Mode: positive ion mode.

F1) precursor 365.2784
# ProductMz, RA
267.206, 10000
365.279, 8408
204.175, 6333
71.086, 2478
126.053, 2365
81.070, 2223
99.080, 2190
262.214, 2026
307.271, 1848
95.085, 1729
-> Composition C19H38N2NaO3+; not identified further. This ion alone may not settle the call. Estimated probability 0.93. Retention time: 5.0 min.
Peak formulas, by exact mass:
365.279 = C19H38N2NaO3+ (precursor)
307.271 = C17H36N2NaO+
267.206 = C15H27N2O2+
262.214 = C15H29NNaO+
126.053 = C4H9NNaO2+
99.080 = C6H11O+
95.085 = C7H11+
81.070 = C6H9+
71.086 = C5H11+

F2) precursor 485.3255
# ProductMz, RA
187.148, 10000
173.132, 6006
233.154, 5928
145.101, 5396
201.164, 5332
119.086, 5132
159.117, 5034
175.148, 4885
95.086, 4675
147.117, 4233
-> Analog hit: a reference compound | C=C(C)C1CCC2(C(=O)O)CCC3(C)C(CCC4C5(C)CCC(=O)C(C)(C)C5C(O)CC43C)C12 | [M+H]+ | delta +13.9793 | +O -H2. (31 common, 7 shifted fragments) Formula C30H44O5, [M+H]+. Most simply CH2 oxidized to a carbonyl, position undetermined. The formula is firmer than the structure. Retention time: 5.0 min.
Peak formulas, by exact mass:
233.154 = C15H21O2+
201.164 = C15H21+
187.148 = C14H19+
175.148 = C13H19+
173.132 = C13H17+
159.117 = C12H15+
147.117 = C11H15+
145.101 = C11H13+
119.086 = C9H11+
95.086 = C7H11+

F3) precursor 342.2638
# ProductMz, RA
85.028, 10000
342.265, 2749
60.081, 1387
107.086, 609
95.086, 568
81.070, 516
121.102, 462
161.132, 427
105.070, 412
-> Composition C19H36NO4+; not identified further. Class: Fatty Acyls. Estimated probability 1.00. Retention time: 5.1 min.
Peak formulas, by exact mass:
342.265 = C19H36NO4+ (precursor)
161.132 = C12H17+
121.102 = C9H13+
107.086 = C8H11+
105.070 = C8H9+
95.086 = C7H11+
85.028 = C4H5O2+
81.070 = C6H9+
60.081 = C3H10N+

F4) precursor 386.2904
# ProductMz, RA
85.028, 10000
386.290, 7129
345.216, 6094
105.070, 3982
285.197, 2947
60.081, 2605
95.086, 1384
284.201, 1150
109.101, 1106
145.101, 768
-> CAR 14:1;O, C21H39NO5, [M+H]+; acylcarnitine by its class-specific fragments. Retention time: 5.1 min.
Peak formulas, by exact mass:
386.290 = C21H40NO5+ (precursor)
284.201 = C19H26NO+
145.101 = C11H13+
109.101 = C8H13+
105.070 = C8H9+
95.086 = C7H11+
85.028 = C4H5O2+
60.081 = C3H10N+

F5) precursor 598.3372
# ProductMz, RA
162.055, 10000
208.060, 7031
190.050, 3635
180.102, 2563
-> Unknown. Retention time: 5.4 min.

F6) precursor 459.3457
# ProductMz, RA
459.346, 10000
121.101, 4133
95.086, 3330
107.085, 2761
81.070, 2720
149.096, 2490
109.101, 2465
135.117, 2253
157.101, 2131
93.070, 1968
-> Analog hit: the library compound | COC(=O)C1(C)CCC2(C)CCC3(C)C(=C2C1)CC(=O)C1C2(C)CCC(O)C(C)(C)C2CCC13C | [M+H]+ | delta -26.0157 | -C2H2. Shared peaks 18, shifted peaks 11. Formula C29H46O4, [M+H]+. Suggests C2H2 fewer. Treat the relationship as a lead only. Retention time: 5.5 min.
Peak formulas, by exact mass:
459.346 = C29H47O4+ (precursor)
157.101 = C12H13+
149.096 = C10H13O+
135.117 = C10H15+
121.101 = C9H13+
109.101 = C8H13+
107.085 = C8H11+
95.086 = C7H11+
93.070 = C7H9+
81.070 = C6H9+

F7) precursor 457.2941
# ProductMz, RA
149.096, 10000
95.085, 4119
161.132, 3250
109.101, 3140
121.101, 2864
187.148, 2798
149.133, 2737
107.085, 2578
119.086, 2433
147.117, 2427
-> Composition C28H41O5+; not identified further. Estimated probability 0.96. Retention time: 5.5 min.
Peak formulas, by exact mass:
187.148 = C14H19+
161.132 = C12H17+
149.133 = C11H17+
149.096 = C10H13O+
147.117 = C11H15+
121.101 = C9H13+
119.086 = C9H11+
109.101 = C8H13+
107.085 = C8H11+
95.085 = C7H11+

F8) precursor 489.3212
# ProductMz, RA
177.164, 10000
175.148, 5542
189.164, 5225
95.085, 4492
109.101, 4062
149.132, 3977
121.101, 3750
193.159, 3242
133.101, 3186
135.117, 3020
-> Composition C29H45O6+; not identified further. Estimated probability 0.99. Retention time: 5.6 min.
Peak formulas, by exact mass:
193.159 = C13H21O+
189.164 = C14H21+
177.164 = C13H21+
175.148 = C13H19+
149.132 = C11H17+
135.117 = C10H15+
133.101 = C10H13+
121.101 = C9H13+
109.101 = C8H13+
95.085 = C7H11+

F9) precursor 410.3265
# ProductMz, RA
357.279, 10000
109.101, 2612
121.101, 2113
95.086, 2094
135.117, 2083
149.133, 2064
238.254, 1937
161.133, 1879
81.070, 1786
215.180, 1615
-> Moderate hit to ChenoDeoxyCholic acid, CC(CCC(=O)O)C1CCC2C3C(O)CC4CC(O)CCC4(C)C3CCC12C; C24H40O4 as [M+NH4]+. The formula is firmer than the structure. Could also be Deoxycholic acid (CC(CCC(=O)O)C1CCC2C3CCC4CC(O)CCC4(C)C3CC(O)C12C). (Steroids and steroid derivatives). Retention time: 5.8 min.
Peak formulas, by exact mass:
357.279 = C24H37O2+
215.180 = C16H23+
161.133 = C12H17+
149.133 = C11H17+
135.117 = C10H15+
121.101 = C9H13+
109.101 = C8H13+
95.086 = C7H11+
81.070 = C6H9+

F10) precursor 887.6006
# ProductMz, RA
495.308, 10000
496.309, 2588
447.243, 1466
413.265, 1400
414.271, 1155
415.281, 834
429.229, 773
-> Unknown. Retention time: 5.8 min.

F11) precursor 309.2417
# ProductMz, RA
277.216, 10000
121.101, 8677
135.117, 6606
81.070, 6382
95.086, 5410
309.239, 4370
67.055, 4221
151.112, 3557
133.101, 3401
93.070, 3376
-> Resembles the [M+H]+ spectrum of FA 18:3;O (m/z 295.2268); the precursor differs by +CH2. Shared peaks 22, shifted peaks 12. Ion C19H33O3+, neutral C19H32O3. Probably one more CH2 (methylated form or homolog); the site is not known. Treat the relationship as a lead only. Retention time: 5.9 min.
Peak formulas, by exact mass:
309.239 = C19H33O3+ (precursor)
277.216 = C18H29O2+
151.112 = C10H15O+
135.117 = C10H15+
133.101 = C10H13+
121.101 = C9H13+
95.086 = C7H11+
93.070 = C7H9+
81.070 = C6H9+
67.055 = C5H7+

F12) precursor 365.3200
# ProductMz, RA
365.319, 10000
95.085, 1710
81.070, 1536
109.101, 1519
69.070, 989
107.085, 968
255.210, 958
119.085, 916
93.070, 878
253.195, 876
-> Composition C27H41+; not identified further. Class: Steroids and steroid derivatives. Estimated probability 0.99. Retention time: 6.1 min.
Peak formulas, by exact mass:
365.319 = C27H41+ (precursor)
255.210 = C19H27+
253.195 = C19H25+
119.085 = C9H11+
109.101 = C8H13+
107.085 = C8H11+
95.085 = C7H11+
93.070 = C7H9+
81.070 = C6H9+
69.070 = C5H9+

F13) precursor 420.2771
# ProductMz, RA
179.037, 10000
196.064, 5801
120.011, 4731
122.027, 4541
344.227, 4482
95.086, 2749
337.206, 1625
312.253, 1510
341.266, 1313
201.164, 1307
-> Ion C21H42NO5S+, likely [M+H]+ of C21H41NO5S; structure open. Class: Carboxylic acids and derivatives. Estimated probability 0.90. Retention time: 6.5 min.
Chance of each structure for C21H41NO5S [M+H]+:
CCCCCCCCCCCCCCC(=O)NC(CSCC(O)CO)C(=O)O (in silico), p=0.22
none of these, p=0.78
Peak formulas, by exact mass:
344.227 = C18H34NO3S+
337.206 = C19H31NO2S+•
312.253 = C18H34NO3+
201.164 = C15H21+
196.064 = C6H14NO4S+
179.037 = C6H11O4S+
122.027 = C3H8NO2S+
120.011 = C3H6NO2S+
95.086 = C7H11+

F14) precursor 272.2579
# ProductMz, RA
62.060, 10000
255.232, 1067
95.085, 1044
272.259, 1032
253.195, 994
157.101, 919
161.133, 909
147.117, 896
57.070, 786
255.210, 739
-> NAE 14:0, C16H33NO2, [M+H]+; N-acylethanolamine by its class-specific fragments. The spectrum gives chain length, not branching or attachment site. Retention time: 6.5 min.
Peak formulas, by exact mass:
272.259 = C16H34NO2+ (precursor)
255.232 = C16H31O2+
147.117 = C11H15+
95.085 = C7H11+
62.060 = C2H8NO+
57.070 = C4H9+

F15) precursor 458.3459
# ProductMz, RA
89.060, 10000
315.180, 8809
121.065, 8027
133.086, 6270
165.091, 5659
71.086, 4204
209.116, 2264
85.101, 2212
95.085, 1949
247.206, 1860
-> Ion C25H48NO6+, likely [M+NH4]+ of C25H44O6; structure open. Estimated probability 0.97. Retention time: 7.0 min.
Chance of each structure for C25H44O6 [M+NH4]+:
CCCCCCC(C)(C)c1ccc(OCCOCCOCCOCCOCCO)cc1, p=0.15
CCCCCCCCCc1ccc(OCCOCCOCCOCCOCCO)cc1, p=0.12
none of these, p=0.73
Peak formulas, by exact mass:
315.180 = C16H27O6+
247.206 = C17H27O+
209.116 = C12H17O3+
165.091 = C10H13O2+
121.065 = C8H9O+
95.085 = C7H11+
85.101 = C6H13+
71.086 = C5H11+

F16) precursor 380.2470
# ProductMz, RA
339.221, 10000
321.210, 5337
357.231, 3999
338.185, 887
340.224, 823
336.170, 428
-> No confident match or formula. Retention time: 7.0 min.

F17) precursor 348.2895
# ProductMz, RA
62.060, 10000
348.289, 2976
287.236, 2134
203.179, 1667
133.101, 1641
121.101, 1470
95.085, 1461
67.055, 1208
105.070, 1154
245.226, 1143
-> Fragments are those of a N-acylethanolamine. Mass fits NAE 20:4, C22H37NO2, as [M+H]+. Double-bond position and branching are not determined. Retention time: 7.0 min.
Peak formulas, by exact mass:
348.289 = C22H38NO2+ (precursor)
287.236 = C20H31O+
245.226 = C18H29+
203.179 = C15H23+
133.101 = C10H13+
121.101 = C9H13+
105.070 = C8H9+
95.085 = C7H11+
67.055 = C5H7+
62.060 = C2H8NO+

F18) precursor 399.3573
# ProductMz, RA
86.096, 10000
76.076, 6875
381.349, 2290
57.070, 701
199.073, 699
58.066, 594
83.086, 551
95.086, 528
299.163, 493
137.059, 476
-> Ion C23H47N2O3+, likely [M+H]+ of C23H46N2O3; structure open. Class: Carboxylic acids and derivatives. Estimated probability 0.91. Retention time: 7.2 min.
Peak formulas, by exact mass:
381.349 = C23H45N2O2+
137.059 = C8H9O2+
95.086 = C7H11+
86.096 = C5H12N+
83.086 = C6H11+
76.076 = C3H10NO+
58.066 = C3H8N+
57.070 = C4H9+

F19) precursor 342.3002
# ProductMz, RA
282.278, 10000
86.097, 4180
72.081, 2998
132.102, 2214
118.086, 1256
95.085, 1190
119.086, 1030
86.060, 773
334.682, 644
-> Ion C20H40NO3+, likely [M+H]+ of C20H39NO3; structure open. Estimated probability 0.92. Retention time: 7.5 min.
Peak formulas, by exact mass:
282.278 = C18H36NO+
132.102 = C6H14NO2+
119.086 = C9H11+
118.086 = C5H12NO2+
95.085 = C7H11+
86.097 = C5H12N+
86.060 = C4H8NO+
72.081 = C4H10N+

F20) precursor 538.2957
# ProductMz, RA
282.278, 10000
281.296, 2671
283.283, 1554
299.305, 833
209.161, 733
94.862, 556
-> Not annotated. Retention time: 7.6 min.

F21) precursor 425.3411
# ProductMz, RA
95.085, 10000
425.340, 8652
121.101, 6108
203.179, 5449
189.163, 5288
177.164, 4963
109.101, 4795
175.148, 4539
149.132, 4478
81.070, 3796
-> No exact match. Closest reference: Katonic acid, CC1(C(=O)O)CCC2(C)CCC3(C)C(=CCC4C5(C)CCC(O)C(C)(C)C5CCC43C)C2C1 ([M+H-H2O]+ 439.3571), shifted by -14.0157 (-CH2). (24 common, 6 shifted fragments) Ion formula C29H45O2+. Treat the relationship as a lead only. Retention time: 8.4 min.
Peak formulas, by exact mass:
425.340 = C29H45O2+ (precursor)
203.179 = C15H23+
189.163 = C14H21+
177.164 = C13H21+
175.148 = C13H19+
149.132 = C11H17+
121.101 = C9H13+
109.101 = C8H13+
95.085 = C7H11+
81.070 = C6H9+

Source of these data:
Source: Mus musculus
Instrument: Q Exactive
Preparation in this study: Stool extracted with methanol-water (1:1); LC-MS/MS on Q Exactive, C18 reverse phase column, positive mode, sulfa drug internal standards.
Sample: latitude and longitude as deposited: 42.06 N, 87.67 W; time: surgery; material: stool; strain: C57BL/6N; method: C18 reverse phase, positive mode, Q Exactive; sleep: sleep deprivation; extract: methanol-water (1:1); treatment: BBS (control)
Project: ONR Primary - Stool
Keywords: sleep, GNPS, ONR, Stool, Metabolomics
